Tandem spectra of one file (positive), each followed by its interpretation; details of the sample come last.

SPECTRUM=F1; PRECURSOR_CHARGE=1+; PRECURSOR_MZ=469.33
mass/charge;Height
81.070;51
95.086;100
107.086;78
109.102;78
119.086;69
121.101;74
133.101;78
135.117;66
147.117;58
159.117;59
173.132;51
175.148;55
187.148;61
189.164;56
[M+H]+ of C30H44O4; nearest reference CC1(C(=O)O)CCC2(C)CCC3(C)C(=C2C1)CC(=O)C1C2(C)CCC(=O)C(C)(C)C2CCC13C, or a close isomer. Eluted at 283 s.
Peaks:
  189.164 = C14H21+
  187.148 = C14H19+
  175.148 = C13H19+
  173.132 = C13H17+
  119.086 = C9H11+
  109.102 = C8H13+
  107.086 = C8H11+
  95.086 = C7H11+
  81.070 = C6H9+

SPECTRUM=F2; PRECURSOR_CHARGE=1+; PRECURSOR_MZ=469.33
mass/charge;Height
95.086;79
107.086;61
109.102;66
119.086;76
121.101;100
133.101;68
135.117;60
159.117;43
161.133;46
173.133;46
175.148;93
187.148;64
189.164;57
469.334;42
Level 3: C30H44O4 | [M+H]+ | CC1(C(=O)O)CCC2(C)CCC3(C)C(=C2C1)CC(=O)C1C2(C)CCC(=O)C(C)(C)C2CCC13C or isomer. Eluted at 292 s.
Peaks:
  469.334 = C30H45O4+ precursor
  189.164 = C14H21+
  187.148 = C14H19+
  175.148 = C13H19+
  173.133 = C13H17+
  119.086 = C9H11+
  109.102 = C8H13+
  107.086 = C8H11+
  95.086 = C7H11+

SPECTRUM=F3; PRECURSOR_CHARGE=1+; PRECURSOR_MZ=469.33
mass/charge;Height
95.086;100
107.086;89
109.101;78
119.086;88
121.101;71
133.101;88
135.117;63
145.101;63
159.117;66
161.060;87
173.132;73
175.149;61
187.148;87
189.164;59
Level 3: C30H44O4 | [M+H]+ | CC1(C(=O)O)CCC2(C)CCC3(C)C(=C2C1)CC(=O)C1C2(C)CCC(=O)C(C)(C)C2CCC13C or isomer. Eluted at 278 s.
Peaks:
  189.164 = C14H21+
  187.148 = C14H19+
  175.149 = C13H19+
  173.132 = C13H17+
  119.086 = C9H11+
  109.101 = C8H13+
  107.086 = C8H11+
  95.086 = C7H11+

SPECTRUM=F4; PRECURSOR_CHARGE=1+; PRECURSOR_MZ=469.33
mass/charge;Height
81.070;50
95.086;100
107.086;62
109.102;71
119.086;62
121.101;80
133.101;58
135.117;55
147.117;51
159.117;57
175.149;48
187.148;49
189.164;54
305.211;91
C30H44O4, [M+H]+: CC1(C(=O)O)CCC2(C)CCC3(C)C(=C2C1)CC(=O)C1C2(C)CCC(=O)C(C)(C)C2CCC13C or an isomer (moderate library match). Eluted at 270 s.
Peaks:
  189.164 = C14H21+
  187.148 = C14H19+
  175.149 = C13H19+
  119.086 = C9H11+
  109.102 = C8H13+
  107.086 = C8H11+
  95.086 = C7H11+
  81.070 = C6H9+

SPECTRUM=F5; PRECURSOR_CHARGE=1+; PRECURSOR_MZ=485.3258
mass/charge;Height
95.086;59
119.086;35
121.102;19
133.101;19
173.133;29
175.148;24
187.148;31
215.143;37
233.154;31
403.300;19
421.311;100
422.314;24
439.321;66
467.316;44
Level 3: C30H44O5 | [M+H]+ | C=C(C)C1CCC2(C(=O)O)CCC3(C(=O)O)C(CCC4C5(C)CCC(=O)C(C)(C)C5CCC43C)C12 or isomer. Eluted at 271 s.
Peaks:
  467.316 = C30H43O4+ loss of H2O
  439.321 = C29H43O3+ loss of CH2O2
  421.311 = C29H41O2+ loss of CH2O2 + H2O
  187.148 = C14H19+
  175.148 = C13H19+
  173.133 = C13H17+
  119.086 = C9H11+
  95.086 = C7H11+

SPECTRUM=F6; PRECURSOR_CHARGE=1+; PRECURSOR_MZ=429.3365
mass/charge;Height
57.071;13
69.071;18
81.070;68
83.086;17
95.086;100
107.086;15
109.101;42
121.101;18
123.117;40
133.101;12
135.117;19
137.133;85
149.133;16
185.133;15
Tentative: Ergosterol peroxide (C28H44O3, [M+H]+), CC(C)C(C)C=CC(C)C1CCC2C1(C)CCC1C23C=CC2(CC(O)CCC12C)OO3, or a close isomer. Eluted at 264 s.
Peaks:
  137.133 = C10H17+
  109.101 = C8H13+
  107.086 = C8H11+
  95.086 = C7H11+
  83.086 = C6H11+
  81.070 = C6H9+
  69.071 = C5H9+
  57.071 = C4H9+

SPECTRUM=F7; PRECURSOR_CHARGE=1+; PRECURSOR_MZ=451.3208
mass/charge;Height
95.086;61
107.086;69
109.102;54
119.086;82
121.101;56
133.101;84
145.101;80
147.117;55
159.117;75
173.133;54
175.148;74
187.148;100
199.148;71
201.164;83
Formula C30H42O3, ion [M+H]+. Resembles Dysolenticin B (CC(C)=CC1C=C(C2CCC3(C)C4=CCC5C(C)(C)C(=O)CCC5(C)C4CCC23C)C(=O)O1) but not peak for peak; possibly an isomer. Eluted at 267 s.
Peaks:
  201.164 = C15H21+
  199.148 = C15H19+
  187.148 = C14H19+
  175.148 = C13H19+
  173.133 = C13H17+
  119.086 = C9H11+
  107.086 = C8H11+

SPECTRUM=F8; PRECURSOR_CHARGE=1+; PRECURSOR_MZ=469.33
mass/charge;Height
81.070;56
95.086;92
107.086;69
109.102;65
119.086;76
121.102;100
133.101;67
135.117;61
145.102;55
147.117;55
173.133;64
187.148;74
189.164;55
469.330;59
[M+H]+ of C30H44O4; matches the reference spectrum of CC1(C(=O)O)CCC2(C)CCC3(C)C(=C2C1)CC(=O)C1C2(C)CCC(=O)C(C)(C)C2CCC13C. Stereochemistry is not determined. Eluted at 275 s.
Peaks:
  469.330 = C30H45O4+ precursor
  189.164 = C14H21+
  187.148 = C14H19+
  173.133 = C13H17+
  119.086 = C9H11+
  109.102 = C8H13+
  107.086 = C8H11+
  95.086 = C7H11+
  81.070 = C6H9+

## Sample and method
Organism: Euphorbiaceae
Mass spectrometer: Q-Exactive Plus
Preparation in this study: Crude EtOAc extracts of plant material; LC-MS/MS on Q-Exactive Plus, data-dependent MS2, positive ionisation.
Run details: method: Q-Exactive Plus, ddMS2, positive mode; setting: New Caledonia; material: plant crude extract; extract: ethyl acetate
Title: New Caledonian Euphorbiaceae part2
